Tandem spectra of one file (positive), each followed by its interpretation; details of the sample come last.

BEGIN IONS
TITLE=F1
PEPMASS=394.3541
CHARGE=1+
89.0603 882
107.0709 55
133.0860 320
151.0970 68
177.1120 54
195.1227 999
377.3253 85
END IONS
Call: Likely formula C21H44O5 ([M+NH4]+, ion C21H48NO5+). Retention time: 5.7 min.
Annotated peaks: 107.0709 C4H11O3+; 151.0970 C6H15O4+; 195.1227 C8H19O5+ (loss of C13H29N)
Possible structures for C21H44O5 [M+NH4]+ (probability): 2-[2-[2-(2-tridecoxyethoxy)ethoxy]ethoxy]ethanol, CCCCCCCCCCCCCOCCOCCOCCOCCO 30%; 2-[2-[2-[2-(11-methyldodecoxy)ethoxy]ethoxy]ethoxy]ethanol, CC(C)CCCCCCCCCCOCCOCCOCCOCCO 5%; something else 65%

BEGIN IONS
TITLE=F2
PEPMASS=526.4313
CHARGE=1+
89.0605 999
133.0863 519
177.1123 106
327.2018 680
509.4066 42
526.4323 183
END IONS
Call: Likely formula C27H56O8 ([M+NH4]+, ion C27H60NO8+). Retention time: 5.8 min.
Annotated peaks: 327.2018 C14H31O8+ (loss of C13H29N); 509.4066 C27H57O8+ (loss of NH3); 526.4323 precursor
Possible structures for C27H56O8 [M+NH4]+ (probability): CCCCCCCCCCCCCOCCOCCOCCOCCOCCOCCOCCO 19%; CCCCCCCCCCCC(C)OCCOCCOCCOCCOCCOCCOCCO (in silico) 10%; something else 71%

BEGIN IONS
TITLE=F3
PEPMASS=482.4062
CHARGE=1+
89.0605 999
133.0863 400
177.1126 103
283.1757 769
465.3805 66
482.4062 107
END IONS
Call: Likely formula C25H52O7 ([M+NH4]+, ion C25H56NO7+). Retention time: 5.8 min.
Annotated peaks: 283.1757 C12H27O7+ (loss of C13H29N); 465.3805 C25H53O7+ (loss of NH3); 482.4062 precursor
Possible structures for C25H52O7 [M+NH4]+ (probability): CCCCCCCCCCCCCOCCOCCOCCOCCOCCOCCO 28%; CCCCCCCCCCCC(C)OCCOCCOCCOCCOCCOCCO (in silico) 6%; something else 66%

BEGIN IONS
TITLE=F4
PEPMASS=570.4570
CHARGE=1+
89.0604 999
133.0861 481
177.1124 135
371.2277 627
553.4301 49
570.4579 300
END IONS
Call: Likely formula C29H60O9 ([M+NH4]+, ion C29H64NO9+). Retention time: 5.8 min.
Annotated peaks: 89.0604 C4H9O2+; 133.0861 C6H13O3+; 177.1124 C8H17O4+; 371.2277 C16H35O9+ (loss of C13H29N); 553.4301 C29H61O9+ (loss of NH3); 570.4579 precursor
Possible structures for C29H60O9 [M+NH4]+ (probability): CCCCCCCCCCCC(C)OCCOCCOCCOCCOCCOCCOCCOCCO 26%; CCCCCCCCCCCCCOCCOCCOCCOCCOCCOCCOCCOCCO 14%; CCCCCCCCCCC(CC)OCCOCCOCCOCCOCCOCCOCCOCCO (in silico) 4%; CCCCCCC(CCCCCC)OCCOCCOCCOCCOCCOCCOCCOCCO (in silico) 3%; something else 53%

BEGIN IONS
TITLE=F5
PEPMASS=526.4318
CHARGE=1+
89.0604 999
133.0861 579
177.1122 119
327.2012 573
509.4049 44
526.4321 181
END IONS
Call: Likely formula C27H56O8 ([M+NH4]+, ion C27H60NO8+). Retention time: 5.8 min.
Annotated peaks: 327.2012 C14H31O8+ (loss of C13H29N); 509.4049 C27H57O8+ (loss of NH3); 526.4321 precursor
Possible structures for C27H56O8 [M+NH4]+ (probability): CCCCCCCCCCCCCOCCOCCOCCOCCOCCOCCOCCO 19%; CCCCCCCCCCCC(C)OCCOCCOCCOCCOCCOCCOCCO (in silico) 10%; something else 71%

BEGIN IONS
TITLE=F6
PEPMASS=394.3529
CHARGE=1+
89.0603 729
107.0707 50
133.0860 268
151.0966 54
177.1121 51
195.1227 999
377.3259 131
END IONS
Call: Likely formula C21H44O5 ([M+NH4]+, ion C21H48NO5+). Likely class: Organooxygen compounds. Retention time: 5.8 min.
Annotated peaks: 107.0707 C4H11O3+; 151.0966 C6H15O4+; 195.1227 C8H19O5+ (loss of C13H29N); 377.3259 C21H45O5+ (loss of NH3)
Possible structures for C21H44O5 [M+NH4]+ (probability): 2-[2-[2-(2-tridecoxyethoxy)ethoxy]ethoxy]ethanol, CCCCCCCCCCCCCOCCOCCOCCOCCO 30%; 2-[2-[2-[2-(11-methyldodecoxy)ethoxy]ethoxy]ethoxy]ethanol, CC(C)CCCCCCCCCCOCCOCCOCCOCCO 5%; something else 65%

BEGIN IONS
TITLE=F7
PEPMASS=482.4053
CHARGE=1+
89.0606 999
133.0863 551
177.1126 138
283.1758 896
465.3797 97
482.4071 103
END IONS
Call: Likely formula C25H52O7 ([M+NH4]+, ion C25H56NO7+). Retention time: 5.8 min.
Annotated peaks: 283.1758 C12H27O7+ (loss of C13H29N); 465.3797 C25H53O7+ (loss of NH3); 482.4071 precursor
Possible structures for C25H52O7 [M+NH4]+ (probability): CCCCCCCCCCCCCOCCOCCOCCOCCOCCOCCO 28%; CCCCCCCCCCCC(C)OCCOCCOCCOCCOCCOCCO (in silico) 6%; something else 66%

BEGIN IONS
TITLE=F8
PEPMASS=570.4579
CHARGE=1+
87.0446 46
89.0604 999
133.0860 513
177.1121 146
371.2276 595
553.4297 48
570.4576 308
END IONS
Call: Likely formula C29H60O9 ([M+NH4]+, ion C29H64NO9+). Retention time: 5.8 min.
Annotated peaks: 87.0446 C4H7O2+; 89.0604 C4H9O2+; 133.0860 C6H13O3+; 177.1121 C8H17O4+; 371.2276 C16H35O9+ (loss of C13H29N); 570.4576 precursor
Possible structures for C29H60O9 [M+NH4]+ (probability): CCCCCCCCCCCC(C)OCCOCCOCCOCCOCCOCCOCCOCCO 26%; CCCCCCCCCCCCCOCCOCCOCCOCCOCCOCCOCCOCCO 14%; CCCCCCCCCCC(CC)OCCOCCOCCOCCOCCOCCOCCOCCO (in silico) 4%; CCCCCCC(CCCCCC)OCCOCCOCCOCCOCCOCCOCCOCCO (in silico) 3%; something else 53%

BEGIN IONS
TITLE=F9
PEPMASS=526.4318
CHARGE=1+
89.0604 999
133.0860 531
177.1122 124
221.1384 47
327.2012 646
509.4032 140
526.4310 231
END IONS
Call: Likely formula C27H56O8 ([M+NH4]+, ion C27H60NO8+). Likely class: Organooxygen compounds. Retention time: 5.9 min.
Annotated peaks: 327.2012 C14H31O8+ (loss of C13H29N); 526.4310 precursor
Possible structures for C27H56O8 [M+NH4]+ (probability): CCCCCCCCCCCCCOCCOCCOCCOCCOCCOCCOCCO 19%; CCCCCCCCCCCC(C)OCCOCCOCCOCCOCCOCCOCCO (in silico) 10%; something else 71%

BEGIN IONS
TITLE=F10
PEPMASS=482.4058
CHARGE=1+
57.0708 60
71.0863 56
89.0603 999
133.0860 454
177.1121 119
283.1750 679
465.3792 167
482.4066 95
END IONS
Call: Likely formula C25H52O7 ([M+NH4]+, ion C25H56NO7+). Retention time: 5.9 min.
Annotated peaks: 57.0708 C4H9+; 71.0863 C5H11+; 283.1750 C12H27O7+ (loss of C13H29N); 465.3792 C25H53O7+ (loss of NH3); 482.4066 precursor
Possible structures for C25H52O7 [M+NH4]+ (probability): CCCCCCCCCCCCCOCCOCCOCCOCCOCCOCCO 28%; CCCCCCCCCCCC(C)OCCOCCOCCOCCOCCOCCO (in silico) 6%; something else 66%

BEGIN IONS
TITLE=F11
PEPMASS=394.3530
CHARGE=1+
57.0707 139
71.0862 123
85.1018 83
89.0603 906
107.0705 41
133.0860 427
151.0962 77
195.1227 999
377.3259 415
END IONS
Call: Likely formula C21H44O5 ([M+NH4]+, ion C21H48NO5+). Retention time: 5.9 min.
Annotated peaks: 57.0707 C4H9+; 71.0862 C5H11+; 85.1018 C6H13+; 107.0705 C4H11O3+; 151.0962 C6H15O4+; 195.1227 C8H19O5+ (loss of C13H29N); 377.3259 C21H45O5+ (loss of NH3)
Possible structures for C21H44O5 [M+NH4]+ (probability): 2-[2-[2-(2-tridecoxyethoxy)ethoxy]ethoxy]ethanol, CCCCCCCCCCCCCOCCOCCOCCOCCO 30%; 2-[2-[2-[2-(11-methyldodecoxy)ethoxy]ethoxy]ethoxy]ethanol, CC(C)CCCCCCCCCCOCCOCCOCCOCCO 5%; something else 65%

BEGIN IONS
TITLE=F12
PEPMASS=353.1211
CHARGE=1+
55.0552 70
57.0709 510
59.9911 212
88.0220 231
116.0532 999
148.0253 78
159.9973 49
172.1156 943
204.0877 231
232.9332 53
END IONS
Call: No confident match or formula. Retention time: 5.9 min.

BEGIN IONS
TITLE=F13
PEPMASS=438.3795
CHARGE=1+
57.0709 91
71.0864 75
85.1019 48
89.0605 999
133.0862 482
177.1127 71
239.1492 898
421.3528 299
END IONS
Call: Likely formula C23H48O6 ([M+NH4]+, ion C23H52NO6+). Likely class: Organooxygen compounds. Retention time: 5.9 min.
Annotated peaks: 57.0709 C4H9+; 71.0864 C5H11+; 85.1019 C6H13+; 239.1492 C10H23O6+ (loss of C13H29N); 421.3528 C23H49O6+ (loss of NH3)
Possible structures for C23H48O6 [M+NH4]+ (probability): 2-[2-[2-[2-(2-tridecoxyethoxy)ethoxy]ethoxy]ethoxy]ethanol, CCCCCCCCCCCCCOCCOCCOCCOCCOCCO 30%; something else 70%

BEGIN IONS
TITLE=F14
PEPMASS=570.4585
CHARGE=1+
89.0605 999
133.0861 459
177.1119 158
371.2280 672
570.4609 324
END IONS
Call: Likely formula C29H60O9 ([M+NH4]+, ion C29H64NO9+). Retention time: 5.9 min.
Annotated peaks: 89.0605 C4H9O2+; 133.0861 C6H13O3+; 177.1119 C8H17O4+; 371.2280 C16H35O9+ (loss of C13H29N); 570.4609 precursor
Possible structures for C29H60O9 [M+NH4]+ (probability): CCCCCCCCCCCC(C)OCCOCCOCCOCCOCCOCCOCCOCCO 26%; CCCCCCCCCCCCCOCCOCCOCCOCCOCCOCCOCCOCCO 14%; CCCCCCCCCCC(CC)OCCOCCOCCOCCOCCOCCOCCOCCO (in silico) 4%; CCCCCCC(CCCCCC)OCCOCCOCCOCCOCCOCCOCCOCCO (in silico) 3%; something else 53%

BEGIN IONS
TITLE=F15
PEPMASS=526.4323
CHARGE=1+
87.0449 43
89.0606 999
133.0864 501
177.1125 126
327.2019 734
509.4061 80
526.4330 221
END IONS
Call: Likely formula C27H56O8 ([M+NH4]+, ion C27H60NO8+). Retention time: 5.9 min.
Annotated peaks: 87.0449 C4H7O2+; 327.2019 C14H31O8+ (loss of C13H29N); 509.4061 C27H57O8+ (loss of NH3); 526.4330 precursor
Possible structures for C27H56O8 [M+NH4]+ (probability): CCCCCCCCCCCCCOCCOCCOCCOCCOCCOCCOCCO 19%; CCCCCCCCCCCC(C)OCCOCCOCCOCCOCCOCCOCCO (in silico) 10%; something else 71%

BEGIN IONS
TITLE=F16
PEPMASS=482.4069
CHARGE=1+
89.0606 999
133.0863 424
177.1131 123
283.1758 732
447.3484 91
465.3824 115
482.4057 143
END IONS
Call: Likely formula C25H52O7 ([M+NH4]+, ion C25H56NO7+). Likely class: Organooxygen compounds. Retention time: 5.9 min.
Annotated peaks: 283.1758 C12H27O7+ (loss of C13H29N); 482.4057 precursor
Possible structures for C25H52O7 [M+NH4]+ (probability): CCCCCCCCCCCCCOCCOCCOCCOCCOCCOCCO 28%; CCCCCCCCCCCC(C)OCCOCCOCCOCCOCCOCCO (in silico) 6%; something else 66%

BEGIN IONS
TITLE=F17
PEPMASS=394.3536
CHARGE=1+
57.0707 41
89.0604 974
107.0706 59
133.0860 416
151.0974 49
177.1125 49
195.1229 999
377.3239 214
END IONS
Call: Likely formula C21H44O5 ([M+NH4]+, ion C21H48NO5+). Likely class: Organooxygen compounds. Retention time: 5.9 min.
Annotated peaks: 57.0707 C4H9+; 107.0706 C4H11O3+; 151.0974 C6H15O4+; 195.1229 C8H19O5+ (loss of C13H29N)
Possible structures for C21H44O5 [M+NH4]+ (probability): 2-[2-[2-(2-tridecoxyethoxy)ethoxy]ethoxy]ethanol, CCCCCCCCCCCCCOCCOCCOCCOCCO 30%; 2-[2-[2-[2-(11-methyldodecoxy)ethoxy]ethoxy]ethoxy]ethanol, CC(C)CCCCCCCCCCOCCOCCOCCOCCO 5%; something else 65%

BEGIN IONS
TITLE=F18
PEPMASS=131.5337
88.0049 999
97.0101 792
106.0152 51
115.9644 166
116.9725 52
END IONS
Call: Unassigned. Retention time: 5.9 min.

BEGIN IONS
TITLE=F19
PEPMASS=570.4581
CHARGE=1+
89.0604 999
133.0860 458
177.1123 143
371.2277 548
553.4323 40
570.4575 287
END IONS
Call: Likely formula C29H60O9 ([M+NH4]+, ion C29H64NO9+). Likely class: Organooxygen compounds. Retention time: 5.9 min.
Annotated peaks: 89.0604 C4H9O2+; 133.0860 C6H13O3+; 177.1123 C8H17O4+; 371.2277 C16H35O9+ (loss of C13H29N); 553.4323 C29H61O9+ (loss of NH3); 570.4575 precursor
Possible structures for C29H60O9 [M+NH4]+ (probability): CCCCCCCCCCCC(C)OCCOCCOCCOCCOCCOCCOCCOCCO 26%; CCCCCCCCCCCCCOCCOCCOCCOCCOCCOCCOCCOCCO 14%; CCCCCCCCCCC(CC)OCCOCCOCCOCCOCCOCCOCCOCCO (in silico) 4%; CCCCCCC(CCCCCC)OCCOCCOCCOCCOCCOCCOCCOCCO (in silico) 3%; something else 53%

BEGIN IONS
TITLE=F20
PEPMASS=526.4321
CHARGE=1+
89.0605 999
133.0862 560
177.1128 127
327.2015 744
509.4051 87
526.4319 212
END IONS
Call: Likely formula C27H56O8 ([M+NH4]+, ion C27H60NO8+). Retention time: 6.0 min.
Annotated peaks: 327.2015 C14H31O8+ (loss of C13H29N); 509.4051 C27H57O8+ (loss of NH3); 526.4319 precursor
Possible structures for C27H56O8 [M+NH4]+ (probability): CCCCCCCCCCCCCOCCOCCOCCOCCOCCOCCOCCO 19%; CCCCCCCCCCCC(C)OCCOCCOCCOCCOCCOCCOCCO (in silico) 10%; something else 71%

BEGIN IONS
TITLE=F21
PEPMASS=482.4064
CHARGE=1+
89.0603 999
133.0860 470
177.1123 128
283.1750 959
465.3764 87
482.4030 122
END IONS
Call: Likely formula C25H52O7 ([M+NH4]+, ion C25H56NO7+). Retention time: 6.0 min.
Annotated peaks: 283.1750 C12H27O7+ (loss of C13H29N); 482.4030 precursor
Possible structures for C25H52O7 [M+NH4]+ (probability): CCCCCCCCCCCCCOCCOCCOCCOCCOCCOCCO 28%; CCCCCCCCCCCC(C)OCCOCCOCCOCCOCCOCCO (in silico) 6%; something else 66%

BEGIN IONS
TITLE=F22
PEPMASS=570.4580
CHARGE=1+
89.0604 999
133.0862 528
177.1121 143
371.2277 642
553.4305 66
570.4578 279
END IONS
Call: Likely formula C29H60O9 ([M+NH4]+, ion C29H64NO9+). Retention time: 6.0 min.
Annotated peaks: 89.0604 C4H9O2+; 133.0862 C6H13O3+; 177.1121 C8H17O4+; 371.2277 C16H35O9+ (loss of C13H29N); 553.4305 C29H61O9+ (loss of NH3); 570.4578 precursor
Possible structures for C29H60O9 [M+NH4]+ (probability): CCCCCCCCCCCC(C)OCCOCCOCCOCCOCCOCCOCCOCCO 26%; CCCCCCCCCCCCCOCCOCCOCCOCCOCCOCCOCCOCCO 14%; CCCCCCCCCCC(CC)OCCOCCOCCOCCOCCOCCOCCOCCO (in silico) 4%; CCCCCCC(CCCCCC)OCCOCCOCCOCCOCCOCCOCCOCCO (in silico) 3%; something else 53%

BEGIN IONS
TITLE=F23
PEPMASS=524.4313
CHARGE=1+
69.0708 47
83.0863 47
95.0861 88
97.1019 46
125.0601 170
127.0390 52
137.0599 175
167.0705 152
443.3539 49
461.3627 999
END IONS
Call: Tentative composition C31H58NO5+. Retention time: 6.0 min.
Annotated peaks: 69.0708 C5H9+; 83.0863 C6H11+; 95.0861 C7H11+; 97.1019 C7H13+; 125.0601 C7H9O2+; 127.0390 C6H7O3+; 137.0599 C8H9O2+; 167.0705 C9H11O3+; 443.3539 C29H47O3+ (loss of C2H11NO2); 461.3627 C29H49O4+ (loss of C2H9NO)

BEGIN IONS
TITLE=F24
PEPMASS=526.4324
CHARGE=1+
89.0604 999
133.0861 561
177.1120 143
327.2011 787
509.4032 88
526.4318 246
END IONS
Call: Likely formula C27H56O8 ([M+NH4]+, ion C27H60NO8+). Retention time: 6.0 min.
Annotated peaks: 327.2011 C14H31O8+ (loss of C13H29N); 526.4318 precursor
Possible structures for C27H56O8 [M+NH4]+ (probability): CCCCCCCCCCCCCOCCOCCOCCOCCOCCOCCOCCO 19%; CCCCCCCCCCCC(C)OCCOCCOCCOCCOCCOCCOCCO (in silico) 10%; something else 71%

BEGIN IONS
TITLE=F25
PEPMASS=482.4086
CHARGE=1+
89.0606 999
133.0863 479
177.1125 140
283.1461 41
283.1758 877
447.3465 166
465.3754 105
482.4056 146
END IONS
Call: Likely formula C25H52O7 ([M+NH4]+, ion C25H56NO7+). Retention time: 6.0 min.
Annotated peaks: 283.1758 C12H27O7+ (loss of C13H29N); 482.4056 precursor
Possible structures for C25H52O7 [M+NH4]+ (probability): CCCCCCCCCCCCCOCCOCCOCCOCCOCCOCCO 28%; CCCCCCCCCCCC(C)OCCOCCOCCOCCOCCOCCO (in silico) 6%; something else 66%

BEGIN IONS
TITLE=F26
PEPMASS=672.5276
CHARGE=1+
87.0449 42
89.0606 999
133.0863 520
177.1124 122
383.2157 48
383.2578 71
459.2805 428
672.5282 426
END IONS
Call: Likely formula C34H70O11 ([M+NH4]+, ion C34H74NO11+). Retention time: 6.0 min.
Annotated peaks: 87.0449 C4H7O2+; 89.0606 C4H9O2+; 133.0863 C6H13O3+; 177.1124 C8H17O4+; 459.2805 C20H43O11+; 672.5282 precursor
Possible structures for C34H70O11 [M+NH4]+ (probability): CCCCCCCCCCCCCCOCCOCCOCCOCCOCCOCCOCCOCCOCCOCCO 28%; CCCCCCCCCCCCC(C)OCCOCCOCCOCCOCCOCCOCCOCCOCCOCCO (in silico) 5%; something else 67%

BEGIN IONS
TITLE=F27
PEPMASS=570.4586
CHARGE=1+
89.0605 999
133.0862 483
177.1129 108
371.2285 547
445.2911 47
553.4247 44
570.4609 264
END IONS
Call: Likely formula C29H60O9 ([M+NH4]+, ion C29H64NO9+). Retention time: 6.0 min.
Annotated peaks: 89.0605 C4H9O2+; 133.0862 C6H13O3+; 177.1129 C8H17O4+; 371.2285 C16H35O9+ (loss of C13H29N); 570.4609 precursor
Possible structures for C29H60O9 [M+NH4]+ (probability): CCCCCCCCCCCC(C)OCCOCCOCCOCCOCCOCCOCCOCCO 26%; CCCCCCCCCCCCCOCCOCCOCCOCCOCCOCCOCCOCCO 14%; CCCCCCCCCCC(CC)OCCOCCOCCOCCOCCOCCOCCOCCO (in silico) 4%; CCCCCCC(CCCCCC)OCCOCCOCCOCCOCCOCCOCCOCCO (in silico) 3%; something else 53%

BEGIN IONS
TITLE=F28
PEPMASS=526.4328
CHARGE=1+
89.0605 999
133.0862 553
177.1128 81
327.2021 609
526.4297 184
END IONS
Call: Likely formula C27H56O8 ([M+NH4]+, ion C27H60NO8+). Retention time: 6.1 min.
Annotated peaks: 327.2021 C14H31O8+ (loss of C13H29N); 526.4297 precursor
Possible structures for C27H56O8 [M+NH4]+ (probability): CCCCCCCCCCCCCOCCOCCOCCOCCOCCOCCOCCO 19%; CCCCCCCCCCCC(C)OCCOCCOCCOCCOCCOCCOCCO (in silico) 10%; something else 71%

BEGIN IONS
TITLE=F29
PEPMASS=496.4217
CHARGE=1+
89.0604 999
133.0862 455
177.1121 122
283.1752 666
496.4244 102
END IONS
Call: Likely formula C26H54O7 ([M+NH4]+, ion C26H58NO7+). Retention time: 6.1 min.
Annotated peaks: 283.1752 C12H27O7+; 496.4244 precursor
Possible structures for C26H54O7 [M+NH4]+ (probability): 3,6,9,12,15,18-Hexaoxadotriacontan-1-ol, CCCCCCCCCCCCCCOCCOCCOCCOCCOCCOCCO 30%; CCCCCCCCCCCCC(C)OCCOCCOCCOCCOCCOCCO (in silico) 7%; something else 63%

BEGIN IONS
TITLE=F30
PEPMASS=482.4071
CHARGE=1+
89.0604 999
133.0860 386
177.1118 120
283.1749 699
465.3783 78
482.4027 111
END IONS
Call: Likely formula C25H52O7 ([M+NH4]+, ion C25H56NO7+). Retention time: 6.1 min.
Annotated peaks: 283.1749 C12H27O7+ (loss of C13H29N); 465.3783 C25H53O7+ (loss of NH3); 482.4027 precursor
Possible structures for C25H52O7 [M+NH4]+ (probability): CCCCCCCCCCCCCOCCOCCOCCOCCOCCOCCO 28%; CCCCCCCCCCCC(C)OCCOCCOCCOCCOCCOCCO (in silico) 6%; something else 66%

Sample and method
Organism or sample type: Antidesma acidum
Instrument: Q Exactive
Extract: ethyl acetate (100%)
Material: leaves
Method: Q Exactive, reverse phase C18, ESI positive
Dataset: sdiv ecometabolomics toydataset
Keywords: ecometabolomics
